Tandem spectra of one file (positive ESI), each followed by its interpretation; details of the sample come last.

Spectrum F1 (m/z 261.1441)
strong (>30%): 84.0450 [C4H6NO+] 86.0970 [C5H12N+] 132.1021 [C6H14NO2+] 197.1286 [C10H17N2O2+ (CH2O2 + H2O lost)] 243.1340 [C11H19N2O4+ (H2O lost)]
medium (5-30%): 102.0554 [C4H8NO2+] 129.0661 [C5H9N2O2+] 141.0660 225.1234
weak (<5%): 70.0659 87.1004 144.1218 148.0605
Which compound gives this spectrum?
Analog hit: 2-(3-carboxypropanoylamino)-3-methylpentanoic acid | CCC(C)C(N=C(O)CCC(=O)O)C(=O)O | [M+H]+ | delta +29.0265 | +CH3N. 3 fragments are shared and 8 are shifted. So [M+H]+ of C11H20N2O5. The formula is firmer than the structure. tR 60 s.

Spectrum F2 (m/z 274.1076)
strong (>30%): 123.0444 [C7H7O2+] 257.0811 [C15H13O4+ (NH3 lost)]
medium (5-30%): 86.0969 95.0497 [C6H7O+] 107.0496 [C7H7O+] 163.0390 [C9H7O3+] 182.0965 [C13H12N+ (C2H4O4 lost)] 228.1012
weak (<5%): 65.9862 79.0420 87.1005 135.0449 137.0234 210.0922 [C14H12NO+ (CH2O2 + H2O lost)]
Annotation?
Composition C15H16NO4+; not identified further. Estimated probability 1.00. tR 412 s.

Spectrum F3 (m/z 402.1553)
strong (>30%): 116.0710 [C5H10NO2+]
medium (5-30%): 70.0659 [C4H8N+] 107.0496 [C7H7O+] 181.0497 [C9H9O4+] 287.0918 [C16H15O5+]
weak (<5%): 112.1127 139.0392 [C7H7O3+] 259.1805
Identity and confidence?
Composition C21H24NO7+; not identified further. Estimated probability 0.93. tR 384 s.

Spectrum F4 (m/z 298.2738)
strong (>30%): 57.0707 [C4H9+] 71.0863 [C5H11+] 85.1019 [C6H13+] 95.0861 [C7H11+] 257.2471 [C16H33O2+ (C2H3N lost)]
medium (5-30%): 54.9461 55.0549 [C4H7+] 67.0551 [C5H7+] 69.0706 [C5H9+] 81.0705 [C6H9+] 83.0862 [C6H11+] 89.0604 97.1017 [C7H13+] 103.0759 [C5H11O2+] 109.1017 [C8H13+] 123.1171 [C9H15+] 187.1689 [C11H23O2+] 239.2375 [C16H31O+ (C2H5NO lost)] 275.2564
Best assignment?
Composition C18H36NO2+; not identified further. Estimated probability 1.00. tR 919 s.

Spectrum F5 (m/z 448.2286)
strong (>30%): 70.0659 [C4H8N+] 72.0815 [C4H10N+] 116.0710 [C5H10NO2+] 185.1287 [C9H17N2O2+] 213.1238 [C10H17N2O3+]
medium (5-30%): 84.0450 [C4H6NO+] 84.0814 [C5H10N+] 86.0606 [C4H8NO+] 86.0971 [C5H12N+] 110.0716 [C5H8N3+] 114.0917 [C6H12NO+] 120.0811 [C8H10N+] 127.0868 [C6H11N2O+] 129.1024 [C6H13N2O+] 136.0758 [C8H10NO+] 143.1181 [C7H15N2O+] 147.0765 [C5H11N2O3+] 157.1339 [C8H17N2O+] 173.0924 [C7H13N2O3+] 187.1076 [C8H15N2O3+] 195.1136 [C10H15N2O2+] 216.1227 [C10H18NO4+] 221.1281 [C12H17N2O2+] 249.1234 269.1494 [C13H21N2O4+] 328.1872 [C15H26N3O5+]
weak (<5%): 112.0758 [C6H10NO+] 130.0502 [C5H8NO3+] 159.0921 170.0817 [C8H12NO3+] 171.1134 [C8H15N2O2+] 215.1390 241.1567 251.1397 [C13H19N2O3+] 287.1615 297.1436
Identity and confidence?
Ion C19H34N3O9+, likely [M+H]+ of C19H33N3O9; structure open. Class: Carboxylic acids and derivatives. Estimated probability 0.96. tR 155 s.

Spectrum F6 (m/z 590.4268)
strong (>30%): 71.0862 [C5H11+] 89.0603 133.0862
medium (5-30%): 57.0707 [C4H9+] 85.1019 [C6H13+] 87.0447 [C4H7O2+] 121.0651 [C8H9O+] 131.0703 [C6H11O3+] 147.0805 [C10H11O+] 165.0910 [C10H13O2+] 177.1117 209.1180 [C12H17O3+] 247.2056 [C17H27O+] 291.2323 [C19H31O2+]
weak (<5%): 93.0709 [C7H9+] 149.0960 [C10H13O+] 182.9838 193.8682 418.7257
Annotation?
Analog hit: Nonoxynol-9 | CCCCCCCCCc1ccc(OCCOCCOCCOCCOCCOCCOCCOCCOCCO)cc1 | [M+NH4]+ | delta -44.0262 | -C2H4O. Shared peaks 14, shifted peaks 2. Likely C31H56O9, observed as [M+NH4]+. The formula is firmer than the structure. tR 682 s.

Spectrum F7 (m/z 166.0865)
strong (>30%): 120.0811 [C8H10N+ (CH2O2 lost)]
medium (5-30%): 57.0582 70.0659 [C4H8N+ (C5H4O2 lost)] 74.0244 [C2H4NO2+ (C7H8 lost)] 84.0814 [C5H10N+ (C4H2O2 lost)] 97.0289 [C5H5O2+ (C4H7N lost)] 105.0683 114.0736
weak (<5%): 56.0504 69.0343 78.0633 90.0632 91.0710 129.1024 131.0493 142.9671 166.0863 [C9H12NO2+ (precursor)]
Best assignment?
Composition C9H12NO2+; not identified further. Estimated probability 1.00. tR 35 s.
Candidates, with the chance of each: Cinnamic acid, O=C(O)C=Cc1ccccc1 as [M+NH4]+ (28%); Phenylalanine, NC(Cc1ccccc1)C(=O)O as [M+H]+ (9%); other (63%)

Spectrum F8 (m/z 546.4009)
strong (>30%): 71.0863 [C5H11+] 89.0603 121.0651 [C8H9O+] 133.0860
medium (5-30%): 57.0708 [C4H9+] 85.1019 [C6H13+] 87.0446 [C4H7O2+] 147.0803 [C10H11O+] 165.0909 [C10H13O2+] 177.1125 209.1174 [C12H17O3+] 247.2054 [C17H27O+] 291.2316 [C19H31O2+] 315.1794 352.2990 403.2322 [C20H35O8+] 465.4197
What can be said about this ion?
Ion C29H56NO8+, likely [M+NH4]+ of C29H52O8; structure open. Class: Phenol ethers. Estimated probability 0.98. tR 682 s.
Candidates for C29H52O8 [M+NH4]+, with the chance of each: CCCCCCCCCc1ccc(OCCOCCOCCOCCOCCOCCOCCO)cc1 (49%); CCCCCCC(C)(C)c1ccc(OCCOCCOCCOCCOCCOCCOCCO)cc1 (6%); CCC(C)CCC(CC)c1ccc(OCCOCCOCCOCCOCCOCCOCCO)cc1 (5%); CC(C)CCCCCCc1ccc(OCCOCCOCCOCCOCCOCCOCCO)cc1 (3%); other (37%)

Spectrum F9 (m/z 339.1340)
strong (>30%): 321.1235 [C19H17N2O3+ (H2O lost)]
medium (5-30%): 177.0549 [C10H9O3+] 234.0790 235.0862 [C15H11N2O+] 277.1342 [C18H17N2O+ (CH2O3 lost)] 293.1283 [C18H17N2O2+ (CH2O2 lost)] 311.1395 [C18H19N2O3+ (CO lost)] 339.1341 [C19H19N2O4+ (precursor)]
weak (<5%): 147.0446 [C9H7O2+] 278.0705 279.0771
What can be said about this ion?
Ion C19H19N2O4+, likely [M+H]+ of C19H18N2O4; structure open. Estimated probability 0.95. tR 522 s.

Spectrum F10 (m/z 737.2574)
strong (>30%): 177.0547 [C10H9O3+]
medium (5-30%): 145.0286 [C9H5O2+] 161.0600 [C10H9O2+] 175.0757 [C11H11O2+] 245.0809 [C14H13O4+] 285.1119 [C17H17O4+] 369.1343 [C21H21O6+]
weak (<5%): 151.0753 178.0581 253.0858
What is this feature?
Composition C42H41O12+; not identified further. Class: Diarylheptanoids. Estimated probability 0.96. tR 623 s.
Candidates for C21H20O6 [2M+H]+, with the chance of each: curcumin, COc1cc(C=CC(=O)CC(=O)C=Cc2ccc(O)c(OC)c2)ccc1O (30%); other (70%)

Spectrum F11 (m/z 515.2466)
strong (>30%): 70.0659 [C4H8N+] 302.1349 [C12H20N3O6+]
medium (5-30%): 72.0815 [C4H10N+] 84.0814 [C5H10N+] 86.0971 [C5H12N+] 127.0869 [C6H11N2O+] 129.1025 [C6H13N2O+] 141.1024 [C7H13N2O+] 155.0816 [C7H11N2O2+] 186.1239 [C8H16N3O2+] 205.0822 [C7H13N2O5+]
weak (<5%): 169.0974 [C8H13N2O2+] 214.1188
Which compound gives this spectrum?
Ion C21H35N6O9+, likely [M+H]+ of C21H34N6O9; structure open. Class: Carboxylic acids and derivatives. Estimated probability 0.98. tR 70 s.
Candidates for C21H34N6O9 [M+H]+, with the chance of each: CC(C)C(NC(=O)C(N)CC(N)=O)C(=O)N1CCCC1C(=O)NCC(=O)NC(CCC(=O)O)C(=O)O (in silico) (21%); other (79%)

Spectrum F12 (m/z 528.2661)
strong (>30%): 70.0659 [C4H8N+] 86.0971 [C5H12N+] 110.0717 [C5H8N3+] 188.0822 [C10H10N3O+] 236.1031 [C11H14N3O3+] 251.1506 [C12H19N4O2+] 254.1135 [C11H16N3O4+] 264.0982 [C12H14N3O4+] 377.1820
medium (5-30%): 72.0816 [C4H10N+] 84.0814 [C5H10N+] 111.0555 [C5H7N2O+] 116.0711 [C5H10NO2+] 127.0867 [C6H11N2O+] 129.1024 [C6H13N2O+] 152.0816 [C7H10N3O+] 155.0820 [C7H11N2O2+] 183.1496 [C10H19N2O+] 187.1084 [C8H15N2O3+] 203.1028 [C8H15N2O4+] 216.0770 [C11H10N3O2+] 217.1186 [C9H17N2O4+] 218.0928 [C11H12N3O2+] 223.1560 [C11H19N4O+] 229.1548 [C11H21N2O3+] 234.1236 [C12H16N3O2+] 246.0877 [C12H12N3O3+] 247.1561 [C13H19N4O+] 301.1673 [C16H21N4O2+] 329.1608 [C16H25O7+] 331.1765 341.1613 [C17H25O7+] 349.1874 359.1716 [C17H27O8+] 395.1945 444.2246
What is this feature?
Ion C23H38N5O9+, likely [M+H]+ of C23H37N5O9; structure open. Class: Carboxylic acids and derivatives. Estimated probability 0.92. tR 65 s.
Candidates for C23H37N5O9 [M+H]+, with the chance of each: CC(C)CC(NC(=O)C(Cc1cnc[nH]1)NCC(=O)C(O)C(O)C(O)CO)C(=O)N1CCCC1C(=O)O (in silico) (15%); CCC(C)C(NC(=O)C(Cc1cnc[nH]1)NCC(=O)C(O)C(O)C(O)CO)C(=O)N1CCCC1C(=O)O (in silico) (5%); other (80%)

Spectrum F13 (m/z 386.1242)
strong (>30%): 107.0496 [C7H7O+] 280.0819 [C13H14NO6+]
medium (5-30%): 164.0707 [C9H10NO2+] 192.0658 [C10H10NO3+] 206.0814 [C11H12NO3+] 234.0763 [C12H12NO4+] 238.0712 [C11H12NO5+] 252.0868 [C12H14NO5+] 294.1116 386.1241 [C20H20NO7+ (precursor)]
weak (<5%): 70.0659 312.1243 368.1139
Identity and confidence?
Best formula C20H19NO7 as [M+H]+; not identified further. tR 496 s.

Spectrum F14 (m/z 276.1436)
strong (>30%): 86.0971 [C5H12N+] 88.0399 [C3H6NO2+] 132.1021 [C6H14NO2+] 230.1389 [C11H20NO4+ (CH2O2 lost)] 258.1332 [C12H20NO5+ (H2O lost)] 276.1437 [C12H22NO6+ (precursor)]
medium (5-30%): 60.0452 [C2H6NO+] 69.0343 [C4H5O+] 72.0815 [C4H10N+] 84.0450 [C4H6NO+] 84.0814 [C5H10N+] 85.0291 [C4H5O2+] 87.0321 97.0289 [C5H5O2+] 98.0970 [C6H12N+] 112.0396 [C5H6NO2+] 117.0661 127.0393 [C6H7O3+] 128.1073 [C7H14NO+] 129.1024 130.0501 [C5H8NO3+] 143.0578 143.1181 144.1020 [C7H14NO2+] 145.0609 147.0766 159.0766 159.1130 161.0683 164.1072 [C10H14NO+] 173.1287 210.1128 [C11H16NO3+ (CH6O3 lost)] 212.1281 [C11H18NO3+ (CH2O2 + H2O lost)] 248.1493 [C11H22NO5+ (CO lost)] 259.1454
weak (<5%): 102.0554 [C4H8NO2+]
Best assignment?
Best ion formula, uncertain: C12H22NO6+. Estimated probability 0.80. tR 45 s.

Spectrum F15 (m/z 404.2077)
strong (>30%): 105.0704 [C8H9+] 121.0652 [C8H9O+]
medium (5-30%): 69.0343 [C4H5O+] 93.0704 [C7H9+] 129.0551 [C6H9O3+] 147.0654 [C6H11O4+]
weak (<5%): 83.0500 111.0443 119.0498 267.1230
Which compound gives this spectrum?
Ion C22H30NO6+, likely [M+NH4]+ of C22H26O6; structure open. Estimated probability 0.98. tR 569 s.
Candidates for C22H26O6 [M+NH4]+, with the chance of each: Cc1ccc(C2OC3COC(c4ccc(C)cc4)OC3C(C(O)CO)O2)cc1 (47%); Cc1ccc(C2OCC(C(O)C(O)C3COC(c4ccc(C)cc4)O3)O2)cc1 (9%); Cc1ccccc1C1OC2COC(c3ccccc3C)OC2C(C(O)CO)O1 (4%); Cc1ccc(C2OCC(C3OC(c4ccc(C)cc4)OC3C(O)CO)O2)cc1 (3%); other (37%)

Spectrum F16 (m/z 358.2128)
strong (>30%): 70.0659 [C4H8N+] 144.0809 [C10H10N+] 172.1122 [C12H14N+] 301.1549 [C17H21N2O3+ (C3H7N lost)] 358.2130 [C20H28N3O3+ (precursor)]
medium (5-30%): 86.0971 [C5H12N+] 98.0606 [C5H8NO+] 102.0918 [C5H12NO+] 130.0655 [C9H8N+] 136.0872 [C7H10N3+] 141.1024 [C7H13N2O+] 170.0602 [C11H8NO+] 182.0967 [C13H12N+] 199.1231 [C13H15N2+] 210.0914 [C14H12NO+] 229.1548 [C11H21N2O3+] 277.1655 341.1855 [C20H25N2O3+ (NH3 lost)]
weak (<5%): 58.0660 113.1077 116.0709 158.0965 170.0969 172.1329 [C9H18NO2+] 249.1709 273.1603
Identity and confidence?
Ion C20H28N3O3+, likely [M+H]+ of C20H27N3O3; structure open. Estimated probability 0.99. tR 331 s.

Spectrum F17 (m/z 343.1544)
strong (>30%): 107.0496 [C7H7O+] 139.0390 [C7H7O3+] 181.0497 [C9H9O4+] 287.0914 [C16H15O5+ (C4H8 lost)]
medium (5-30%): 70.0659 163.0390 [C9H7O3+] 193.0497 [C10H9O4+] 237.1127 [C13H17O4+]
weak (<5%): 127.0867 244.1293 269.0820 [C16H13O4+ (C4H10O lost)] 343.1568 [C20H23O5+ (precursor)]
Which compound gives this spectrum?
Composition C20H23O5+; not identified further. Class: Linear 1,3-diarylpropanoids. Estimated probability 1.00. tR 659 s.

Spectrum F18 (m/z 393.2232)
strong (>30%): 86.0971 [C5H12N+] 114.0917 [C6H12NO+] 128.1072 [C7H14NO+] 273.1810 [C13H25N2O4+]
medium (5-30%): 70.0659 [C4H8N+] 72.0815 [C4H10N+] 120.0811 [C8H10N+] 227.1755 [C12H23N2O2+] 231.1705 [C11H23N2O3+] 309.1810 [C16H25N2O4+ (CH8O4 lost)]
weak (<5%): 85.0290 [C4H5O2+] 100.1126 132.1021 150.0915 160.0970 164.1072 174.1127 [C8H16NO3+] 216.1228 230.1388 [C11H20NO4+] 255.1709 [C13H23N2O3+]
What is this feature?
Best ion formula, uncertain: C17H33N2O8+. Class: Carboxylic acids and derivatives. Estimated probability 0.88. tR 271 s.

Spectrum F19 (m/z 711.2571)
strong (>30%): 70.0659 [C4H8N+] 139.0869 [C7H11N2O+] 167.0817 [C8H11N2O2+] 227.1024 [C10H15N2O4+] 296.1243 [C13H18N3O5+]
medium (5-30%): 72.0815 [C4H10N+] 86.0606 [C4H8NO+] 127.0867 [C6H11N2O+] 140.0107 155.0814 [C7H11N2O2+] 157.0974 [C7H13N2O2+] 165.0665 [C8H9N2O2+] 183.0764 [C8H11N2O3+] 183.1129 [C9H15N2O2+] 185.0913 199.1073 [C9H15N2O3+] 225.0875 [C10H13N2O4+] 229.1183 [C10H17N2O4+] 232.1084 [C12H14N3O2+] 250.1194 [C12H16N3O3+] 268.1287 [C12H18N3O4+] 278.1132 [C13H16N3O4+] 321.1551 326.1706 [C15H24N3O5+] 344.1831 [C15H26N3O6+] 349.1499 413.2033
weak (<5%): 86.0970 [C5H12N+] 102.0558 [C4H8NO2+] 118.0866 [C5H12NO2+] 197.0924 [C9H13N2O3+] 238.1180 252.0991 [C11H14N3O4+] 296.1548 499.4450 631.4763
Best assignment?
C27H43N4O18+ fits the precursor and fragments; [M+H]+ of C27H42N4O18. Structure not assigned. tR 141 s.

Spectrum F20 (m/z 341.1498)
strong (>30%): 323.1393 [C19H19N2O3+ (H2O lost)] 341.1496 [C19H21N2O4+ (precursor)]
medium (5-30%): 182.0839 182.1177 [C10H16NO2+] 207.0919 [C14H11N2+] 249.1391 [C17H17N2+ (C2H4O4 lost)] 277.1331 [C18H17N2O+ (CH2O2 + H2O lost)] 295.1446 [C18H19N2O2+ (CH2O2 lost)] 305.1284 [C19H17N2O2+ (2 H2O lost)]
weak (<5%): 221.0711 [C14H9N2O+] 261.1384 323.1001
Annotation?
Ion C19H21N2O4+, likely [M+H]+ of C19H20N2O4; structure open. Estimated probability 0.98. tR 437 s.
Candidates for C19H20N2O4 [M+H]+, with the chance of each: Nonocarboline C, CC(C)(O)CCCC(=O)c1nc(C(=O)O)cc2c1[nH]c1ccccc12 (7%); Nonocarboline D, CC(O)CCCCC(=O)c1nc(C(=O)O)cc2c1[nH]c1ccccc12 (7%); other (86%)

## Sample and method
Organism or sample type: Bacteroides vulgatus
Instrument: Q Exactive
Preparation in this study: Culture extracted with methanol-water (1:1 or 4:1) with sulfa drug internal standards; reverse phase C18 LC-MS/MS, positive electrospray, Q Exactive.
This injection: method: C18 reverse phase, positive ESI, Q Exactive; extract: methanol-water 1:1; strain: ATCC 8482; treatment: chemical mixture added; time: 6 h
Title: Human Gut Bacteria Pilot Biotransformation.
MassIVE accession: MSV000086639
